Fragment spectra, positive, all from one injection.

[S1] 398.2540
79.0545:423[C6H7+] 81.0701:422[C6H9+] 83.0494:335[C5H7O+] 91.0544:392[C7H7+] 93.0701:486[C7H9+] 95.0857:409[C7H11+] 97.0650:416[C6H9O+] 101.0599:599[C5H9O2+] 105.0700:418[C8H9+] 107.0857:436[C8H11+] 109.0651:355[C7H9O+] 109.1014:384[C8H13+] 111.0443:547[C6H7O2+] 113.0598:620[C6H9O2+] 115.0755:329[C6H11O2+] 117.0700:333[C9H9+] 119.0858:382[C9H11+] 121.1014:460 123.0806:615 129.0549:559[C6H9O3+] 131.0857:487[C10H11+] 133.1013:465 137.0599:520[C8H9O2+] 139.0757:477[C8H11O2+] 159.1172:410[C12H15+] 163.0756:344[C10H11O2+] 169.0864:999[C9H13O3+] 363.2169:534[C21H31O5+ loss of H2O + NH3]
Best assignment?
Composition C21H36NO6+; not identified further. Observed at 564 s.

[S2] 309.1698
79.0545:116[C6H7+] 81.0701:111[C6H9+] 93.0700:184[C7H9+] 95.0856:180[C7H11+] 97.0649:162[C6H9O+] 107.0856:160[C8H11+] 109.0649:121[C7H9O+] 109.1013:176[C8H13+] 111.0805:296[C7H11O+] 113.0598:255[C6H9O2+] 119.0856:175[C9H11+] 121.1013:493 123.0805:999 125.0962:146[C8H13O+] 133.1012:149 137.0962:144[C9H13O+] 139.0755:343[C8H11O2+] 139.1119:176[C9H15O+] 145.1015:125[C11H13+] 147.1170:144[C11H15+] 153.0912:139[C9H13O2+] 159.1171:187[C12H15+] 163.1119:254[C11H15O+] 167.0708:183[C9H11O3+] 187.1482:154[C14H19+] 231.1384:282[C15H19O2+ loss of C2H6O3] 251.1645:406[C15H23O3+ loss of C2H2O2] 259.1332:128[C16H19O3+ loss of CH6O2]
Annotation?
Composition C17H25O5+; not identified further. Observed at 570 s.

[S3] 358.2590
79.0545:301[C6H7+] 81.0701:398[C6H9+] 85.0650:352[C5H9O+] 91.0543:500[C7H7+] 93.0700:496[C7H9+] 95.0856:293[C7H11+] 97.0649:265[C6H9O+] 107.0857:389[C8H11+] 111.0442:393[C6H7O2+] 113.0598:835[C6H9O2+] 115.0756:291[C6H11O2+] 117.0700:353[C9H9+] 119.0857:412[C9H11+] 131.0856:471[C10H11+] 133.1013:406 135.0806:500[C9H11O+] 143.0858:310[C11H11+] 145.0860:999[C7H13O3+] 153.0911:362[C9H13O2+] 157.1014:335[C12H13+] 175.1120:339[C12H15O+] 177.0909:299[C11H13O2+] 185.1328:266[C14H17+] 199.1486:298 209.1331:266 227.1435:369[C16H19O+] 259.1697:292[C17H23O2+ loss of C2H13NO3] 291.1954:421[C18H27O3+ loss of CH9NO2]
Annotation?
Best ion formula, uncertain: C19H36NO5+. Observed at 572 s.

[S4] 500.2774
81.0702:247[C6H9+] 93.0701:342[C7H9+] 95.0856:366[C7H11+] 101.0598:351[C5H9O2+] 105.0700:273[C8H9+] 107.0859:313[C8H11+] 109.0649:306[C7H9O+] 119.0854:279[C9H11+] 121.1015:428 123.0805:999 124.0838:255 131.0857:416[C10H11+] 133.0652:263[C9H9O+] 133.1013:311 135.0806:230[C9H11O+] 139.0757:336[C8H11O2+] 145.1014:241[C11H13+] 147.1173:229[C11H15+] 149.0962:350[C10H13O+] 151.1122:260[C10H15O+] 169.0860:358[C9H13O3+] 181.0863:338[C10H13O3+] 193.0863:412[C11H13O3+] 194.0892:248 209.1173:342[C12H17O3+] 217.0860:338[C13H13O3+] 223.1332:264[C13H19O3+] 359.2587:361[C23H35O3+]
Identity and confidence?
Lipid: LPE 20:5 (C25H42NO7P, [M+H]+). Observed at 576 s.

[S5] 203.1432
83.0493:30[C5H7O+] 143.0857:17 147.0806:15 155.0855:19 157.1014:47[C12H13+ loss of C2H6O] 159.1170:30[C12H15+ loss of C2H4O] 161.0964:29[C11H13O+ loss of C3H6] 161.1327:23 170.1092:293[C13H14+•] 173.1327:28[C13H17+ loss of CH2O] 185.1327:706[C14H17+ loss of H2O] 188.1197:19 203.1433:999[C14H19O+ precursor]
Identity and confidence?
Composition C14H19O+; not identified further. Observed at 566 s.

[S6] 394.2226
79.0545:209[C6H7+] 81.0701:199[C6H9+] 91.0544:170[C7H7+] 93.0700:233[C7H9+] 95.0493:176[C6H7O+] 105.0700:189[C8H9+] 107.0858:157[C8H11+] 109.0650:239[C7H9O+] 123.0807:156 129.0699:216[C10H9+] 131.0858:274[C10H11+] 133.1013:368 135.0442:315[C8H7O2+] 137.0599:251[C8H9O2+] 139.0757:162[C8H11O2+] 143.0857:185[C11H11+] 151.1120:999[C10H15O+] 153.0549:155[C8H9O3+] 167.0708:564[C9H11O3+] 169.1014:155[C13H13+] 175.1120:211[C12H15O+] 185.1331:158[C14H17+] 193.1225:609[C12H17O2+] 211.1330:196[C12H19O3+] 267.1745:162[C19H23O+] 291.1597:224[C17H23O4+] 295.1695:213[C20H23O2+ loss of CH9NO4] 345.1434:396
Annotation?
Likely formula C21H28O6 ([M+NH4]+, ion C21H32NO6+). Observed at 565 s.

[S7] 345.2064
79.0546:351[C6H7+] 81.0701:847[C6H9+] 91.0544:401[C7H7+] 93.0701:352[C7H9+] 105.0700:348[C8H9+] 107.0857:263[C8H11+] 109.0649:950[C7H9O+] 117.0699:503[C9H9+] 119.0856:436[C9H11+] 129.0700:890[C10H9+] 131.0857:999[C10H11+] 133.1013:263 143.0858:613[C11H11+] 145.1014:269[C11H13+] 157.1014:299[C12H13+] 159.1170:270[C12H15+] 169.1012:375[C13H13+] 185.1326:599[C14H17+] 193.1016:270 195.1171:448[C15H15+] 211.1483:272[C16H19+] 213.1278:324[C15H17O+] 249.1646:771[C19H21+ loss of C2H8O4] 267.1747:636[C19H23O+ loss of C2H6O3] 285.1853:288[C19H25O2+ loss of C2H4O2] 295.1693:297[C20H23O2+ loss of CH6O2] 327.1939:269 345.2059:511[C21H29O4+ precursor]
What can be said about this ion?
Composition C21H29O4+; not identified further. Observed at 567 s.

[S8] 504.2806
83.0493:293[C5H7O+] 85.0286:236[C4H5O2+] 93.0700:175[C7H9+] 99.0441:739[C5H7O2+] 105.0699:103[C8H9+] 109.0649:119[C7H9O+] 111.0441:361[C6H7O2+] 117.0547:228[C5H9O3+] 125.0598:193[C7H9O2+] 129.0547:172[C6H9O3+] 131.0856:128[C10H11+] 133.1012:406 135.0805:144[C9H11O+] 143.0704:400[C7H11O3+] 147.1169:215[C11H15+] 149.0962:215[C10H13O+] 151.0756:199[C9H11O2+] 151.1119:906[C10H15O+] 161.0960:148[C11H13O+] 175.1119:162[C12H15O+] 179.1067:122[C11H15O2+] 193.1224:999[C12H17O2+] 213.0758:193[C10H13O5+] 277.1436:193[C16H21O4+] 303.1593:208 321.1699:186 353.1962:186[C19H29O6+] 423.2015:222[C22H31O8+ loss of C2H11NO2]
What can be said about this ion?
Likely formula C24H38O10 ([M+NH4]+, ion C24H42NO10+). Observed at 569 s.

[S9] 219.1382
85.0650:55[C5H9O+] 91.0543:83[C7H7+] 95.0493:22 105.0336:155[C7H5O+] 115.0543:49[C9H7+] 117.0700:303[C9H9+] 128.0622:61 129.0699:28 131.0857:302[C10H11+ loss of C4H8O2] 141.0700:187[C11H9+ loss of C3H10O2] 143.0856:42[C11H11+ loss of C3H8O2] 145.0650:770[C10H9O+ loss of C4H10O] 159.0807:999[C11H11O+ loss of C3H8O] 169.0650:68 173.1328:23 176.0836:29 187.0755:280 219.1382:108[C14H19O2+ precursor]
Best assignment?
Composition C14H19O2+; not identified further. Observed at 571 s.

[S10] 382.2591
79.0545:192[C6H7+] 81.0701:786[C6H9+] 91.0544:219[C7H7+] 93.0700:216[C7H9+] 95.0857:177[C7H11+] 105.0700:158[C8H9+] 107.0857:146[C8H11+] 109.0650:680[C7H9O+] 109.1014:92[C8H13+] 117.0700:197[C9H9+] 119.0857:153[C9H11+] 121.1013:137 123.0805:143 129.0700:136[C10H9+] 131.0856:252[C10H11+] 133.1014:159 137.0599:999[C8H9O2+] 139.0755:95[C8H11O2+] 145.1013:152[C11H13+] 159.1169:133[C12H15+] 169.0862:137[C9H13O3+] 169.1013:97[C13H13+] 171.1169:113[C13H15+] 181.1010:121[C14H13+] 187.1482:162[C14H19+] 205.1590:104[C14H21O+] 251.1800:199[C19H23+] 269.1904:149[C19H25O+]
Which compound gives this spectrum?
Likely formula C21H32O5 ([M+NH4]+, ion C21H36NO5+). Observed at 564 s.

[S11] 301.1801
81.0701:35 109.0650:52[C7H9O+] 157.1015:62[C12H13+] 159.0807:113[C11H11O+] 160.0885:131[C11H12O+•] 161.0962:39 171.1170:30 181.1014:124[C14H13+] 183.1170:48[C14H15+] 193.1013:108 194.1090:41 195.1170:109[C15H15+] 199.1480:25 208.1249:238[C16H16+•] 209.1329:120[C16H17+ loss of C3H8O3] 211.1122:26 223.1485:999[C17H19+ loss of C2H6O3] 227.1434:63[C16H19O+ loss of C3H6O2] 233.1330:44[C18H17+ loss of CH8O3] 236.1198:132[C17H16O+•] 239.1433:37 241.1590:87[C17H21O+ loss of C2H4O2] 250.1358:43 251.1434:734[C18H19O+ loss of CH6O2] 265.1589:51[C19H21O+ loss of 2 H2O] 269.1540:606[C18H21O2+ loss of CH4O] 283.1697:52[C19H23O2+ loss of H2O] 301.1802:198[C19H25O3+ precursor]
Annotation?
Composition C19H25O3+; not identified further. Observed at 565 s.

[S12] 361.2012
81.0702:51[C6H9+] 93.0700:43[C7H9+] 105.0700:42[C8H9+] 107.0856:40[C8H11+] 109.0650:41[C7H9O+] 111.0442:36 119.0857:45[C9H11+] 121.0649:45[C8H9O+] 123.0805:68 125.0599:36 127.0391:93[C6H7O3+] 133.1014:42 135.0442:78[C8H7O2+] 135.0805:48[C9H11O+] 137.0962:68[C9H13O+] 149.0600:43[C9H9O2+] 151.0756:204[C9H11O2+] 153.0548:999[C8H9O3+] 159.1171:41[C12H15+] 161.0963:46[C11H13O+] 181.0860:80[C10H13O3+] 189.1277:78[C13H17O+] 207.1381:127[C13H19O2+] 245.1172:36 311.1647:63[C20H23O3+ loss of CH6O2] 329.1751:69[C20H25O4+ loss of CH4O] 343.1904:45[C21H27O4+ loss of H2O] 361.2007:537[C21H29O5+ precursor]
Which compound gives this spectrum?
Composition C21H29O5+; not identified further. Observed at 570 s.

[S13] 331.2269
81.0701:240[C6H9+] 91.0543:301[C7H7+] 93.0700:243[C7H9+] 95.0856:229[C7H11+] 97.0649:224[C6H9O+] 101.0598:999[C5H9O2+] 105.0700:233[C8H9+] 109.1013:213[C8H13+] 111.0442:188[C6H7O2+] 117.0700:383[C9H9+] 119.0857:254[C9H11+] 129.0548:711[C6H9O3+] 129.0697:303[C10H9+] 131.0856:491[C10H11+] 133.1013:211 143.0858:230[C11H11+] 145.1013:340[C11H13+] 157.1012:184[C12H13+] 159.1170:189[C12H15+] 171.1167:242[C13H15+] 183.1170:168[C14H15+] 185.1326:204[C14H17+] 187.1483:886[C14H19+] 263.1798:276[C20H23+ loss of CH8O3] 281.1902:300[C20H25O+ loss of CH6O2] 299.2007:409[C20H27O2+ loss of CH4O] 313.2169:207[C21H29O2+ loss of H2O] 331.2274:388[C21H31O3+ precursor]
Which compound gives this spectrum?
Composition C21H31O3+; not identified further. Observed at 574 s.

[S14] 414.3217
79.0545:597[C6H7+] 81.0702:799[C6H9+] 91.0543:720[C7H7+] 93.0701:822[C7H9+] 95.0857:829[C7H11+] 97.0650:698[C6H9O+] 99.0443:501[C5H7O2+] 101.0598:529[C5H9O2+] 105.0701:702[C8H9+] 107.0857:898[C8H11+] 109.0649:607[C7H9O+] 109.1014:846[C8H13+] 111.0807:473[C7H11O+] 113.0599:503[C6H9O2+] 117.0699:694[C9H9+] 119.0857:758[C9H11+] 121.0649:686[C8H9O+] 121.1014:724 123.0805:999 131.0857:579[C10H11+] 133.1013:822 135.0805:530[C9H11O+] 139.0756:971[C8H11O2+] 147.1172:480[C11H15+] 149.0965:526[C10H13O+] 153.0913:573[C9H13O2+] 159.1170:628[C12H15+] 177.1277:540[C12H17O+]
Identity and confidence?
Best ion formula, uncertain: C23H44NO5+. Observed at 576 s.

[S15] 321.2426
81.0702:55[C6H9+] 93.0700:59[C7H9+] 95.0493:69[C6H7O+] 95.0856:66[C7H11+] 105.0700:46[C8H9+] 107.0857:91[C8H11+] 109.0650:52[C7H9O+] 109.1013:70[C8H13+] 111.0443:42[C6H7O2+] 119.0857:82[C9H11+] 121.1013:86 123.0806:84 133.1013:85 135.0806:53[C9H11O+] 135.1169:84[C10H15+] 147.1170:104[C11H15+] 149.0964:81[C10H13O+] 149.1326:45[C11H17+] 151.1119:57[C10H15O+] 159.1171:44[C12H15+] 161.1328:61[C12H17+] 163.1119:152[C11H15O+] 173.1328:37 175.1483:54[C13H19+] 177.1279:38 261.1488:67 275.2372:199[C19H31O+ loss of CH2O2] 303.2321:999[C20H31O2+ loss of H2O]
Identity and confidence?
Likely formula C20H32O3 ([M+H]+, ion C20H33O3+). Observed at 569 s.
Ranked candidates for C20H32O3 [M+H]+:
12,15-Epoxy-13,14-dimethyloctadeca-12,14,16-trienoic acid, CC=Cc1oc(CCCCCCCCCCC(=O)O)c(C)c1C 0.44
6-Oxocativic acid, CC1=CC(=O)C2C(C)(C)CCCC2(C)C1CCC(C)CC(=O)O 0.06
not listed 0.50

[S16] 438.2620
79.0544:90[C6H7+] 81.0701:97[C6H9+] 93.0700:130[C7H9+] 95.0492:87[C6H7O+] 95.0858:91[C7H11+] 97.0649:136[C6H9O+] 105.0700:103[C8H9+] 107.0857:126[C8H11+] 109.0650:120[C7H9O+] 109.1012:93[C8H13+] 119.0856:103[C9H11+] 121.0648:122[C8H9O+] 121.1013:130 123.0805:175 131.0857:171[C10H11+] 133.1009:87 135.1170:90[C10H15+] 137.0599:99[C8H9O2+] 149.0961:128[C10H13O+] 151.0755:327[C9H11O2+] 151.1114:89[C10H15O+] 169.0864:87[C9H13O3+] 179.0705:112[C10H11O3+] 181.0860:121[C10H13O3+] 193.0860:96[C11H13O3+] 209.1172:139[C12H17O3+] 211.0967:493[C11H15O4+] 297.2426:999[C18H33O3+]
What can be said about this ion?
LPE 15:1, C20H40NO7P, [M+H]+; lysophosphatidylethanolamine by its class-specific fragments. Double-bond position and branching are not determined. Observed at 568 s.

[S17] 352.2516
79.0545:70[C6H7+] 81.0702:177[C6H9+] 83.0857:66[C6H11+] 91.0544:62[C7H7+] 93.0701:67[C7H9+] 95.0856:204[C7H11+] 97.1013:50[C7H13+] 101.0598:114[C5H9O2+] 105.0701:62[C8H9+] 105.9959:95[C2H4NO2S+] 107.0856:65[C8H11+] 109.1013:161[C8H13+] 117.0701:52[C9H9+] 119.0856:64[C9H11+] 121.1013:46 123.0806:44 123.1169:59[C9H15+] 124.0065:661[C2H6NO3S+] 131.0856:62[C10H11+] 133.1012:52 141.0103:212 145.1012:43[C11H13+] 155.0261:88 165.0912:43[C10H13O2+] 215.0472:312 252.2690:122[C17H34N+ loss of H4O4S] 334.2415:999[C17H36NO3S+ loss of H2O] 352.2529:265[C17H38NO4S+ precursor]
Best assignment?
Likely formula C17H37NO4S ([M+H]+, ion C17H38NO4S+). Class: Organic sulfonic acids and derivatives. Observed at 576 s.
Ranked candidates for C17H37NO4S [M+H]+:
Capnine, CC(C)CCCCCCCCCCCC(O)C(N)CS(=O)(=O)O 0.30
CCCCCCCCCCCCCCC(O)C(N)CS(=O)(=O)O (in silico) 0.08
not listed 0.62

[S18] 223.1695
79.0545:33 81.0701:82[C6H9+] 91.0543:27 93.0700:129[C7H9+] 95.0856:86[C7H11+] 97.0649:102[C6H9O+] 99.0805:40[C6H11O+] 105.0700:74[C8H9+] 107.0856:393[C8H11+] 109.1013:31 119.0857:84[C9H11+] 121.1013:175 131.0857:92 133.1014:29 135.0806:31 135.1169:103[C10H15+ loss of C4H8O2] 145.1013:230[C11H13+ loss of C3H10O2] 147.1169:413[C11H15+ loss of C3H8O2] 149.0963:155[C10H13O+ loss of C4H10O] 161.1326:164[C12H17+ loss of C2H6O2] 163.1120:91[C11H15O+ loss of C3H8O] 163.1483:999[C12H19+ loss of C2H4O2] 165.1275:35 181.1590:30 187.1483:283[C14H19+ loss of 2 H2O] 191.1066:34 205.1589:596[C14H21O+ loss of H2O] 223.1703:91[C14H23O2+ precursor]
Best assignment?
Composition C14H23O2+; not identified further. Observed at 570 s.

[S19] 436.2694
79.0545:59[C6H7+] 81.0702:38 91.0543:41[C7H7+] 93.0700:64[C7H9+] 95.0857:32 97.0649:33 101.0598:89[C5H9O2+] 105.0700:63[C8H9+] 107.0856:79[C8H11+] 109.0650:32 119.0858:32 121.0649:133[C8H9O+] 121.1013:57 125.0598:30 129.0548:102[C6H9O3+] 131.0857:583[C10H11+] 133.1012:43 137.0598:59[C8H9O2+] 145.1013:133[C11H13+] 147.1172:32 149.0963:221[C10H13O+] 153.0550:38 163.0759:35 163.1120:107[C11H15O+] 165.0913:37 191.1068:284[C12H15O2+] 195.1021:35 209.1175:999[C12H17O3+]
What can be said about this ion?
Likely formula C24H34O6 ([M+NH4]+, ion C24H38NO6+). Observed at 572 s.

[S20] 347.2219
79.0546:268[C6H7+] 81.0702:251[C6H9+] 91.0544:222[C7H7+] 93.0700:409[C7H9+] 95.0856:283[C7H11+] 101.0598:209[C5H9O2+] 105.0700:314[C8H9+] 107.0856:239[C8H11+] 109.0650:238[C7H9O+] 117.0698:174[C9H9+] 119.0857:278[C9H11+] 121.0649:185[C8H9O+] 121.1013:569 123.0805:291 129.0699:202[C10H9+] 131.0857:249[C10H11+] 133.1015:188 135.0805:190[C9H11O+] 137.0599:955[C8H9O2+] 139.0755:231[C8H11O2+] 145.1016:226[C11H13+] 147.0806:364[C10H11O+] 149.0963:999[C10H13O+] 245.1541:288[C16H21O2+] 269.1125:280 287.1646:555[C18H23O3+ loss of C3H8O] 329.2114:248[C21H29O3+ loss of H2O] 347.2210:397[C21H31O4+ precursor]
What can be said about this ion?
Composition C21H31O4+; not identified further. Observed at 563 s.

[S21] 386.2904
81.0700:98[C6H9+] 91.0543:138[C7H7+] 93.0699:111[C7H9+] 95.0856:97[C7H11+] 97.0649:79[C6H9O+] 99.0441:999[C5H7O2+] 101.0598:479[C5H9O2+] 105.0699:164[C8H9+] 107.0855:67[C8H11+] 117.0699:145[C9H9+] 119.0856:172[C9H11+] 129.0547:276[C6H9O3+] 129.0695:89[C10H9+] 131.0704:703[C6H11O3+] 131.0850:156[C10H11+] 133.1012:114 139.0754:129[C8H11O2+] 143.0856:68[C11H11+] 157.1012:71[C12H13+] 171.1167:90[C13H15+] 181.1011:85[C14H13+] 185.1325:76[C14H17+] 189.1638:224[C14H21+] 195.1169:80[C15H15+] 255.2109:100[C19H27+] 265.1952:133 283.2057:122[C20H27O+] 301.2163:109[C20H29O2+ loss of CH11NO3]
What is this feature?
Likely formula C21H36O5 ([M+NH4]+, ion C21H40NO5+). Observed at 575 s.

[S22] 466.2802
79.0544:35 91.0543:44[C7H7+] 93.0699:31 105.0700:122[C8H9+] 119.0856:547[C9H11+] 121.0649:52[C8H9O+] 123.0805:98 133.1013:65 137.0962:75[C9H13O+] 139.0755:55[C8H11O2+] 143.0856:164[C11H11+] 145.0648:40 147.0805:540[C10H11O+] 151.1119:78[C10H15O+] 161.0962:610[C11H13O+] 163.1118:137[C11H15O+] 165.0912:288[C10H13O2+] 171.0805:31 177.0913:42[C11H13O2+] 179.1068:533[C11H15O2+] 181.0860:25 189.0911:745[C12H13O2+] 193.1224:48[C12H17O2+] 197.1173:709[C11H17O3+] 203.1069:35 207.1017:710[C12H15O3+] 221.1174:690[C13H17O3+] 239.1280:999[C13H19O4+]
Annotation?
Likely formula C25H36O7 ([M+NH4]+, ion C25H40NO7+). Observed at 571 s.

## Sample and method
Source: Pseudo-nitzschia cuspidata
Mass spectrometer: Q Exactive
Method: Q Exactive
Treatment: jasmonic acid
Project: 220420 PcuspJA EnvMetabOrbi
Keywords: Ocean
Accession: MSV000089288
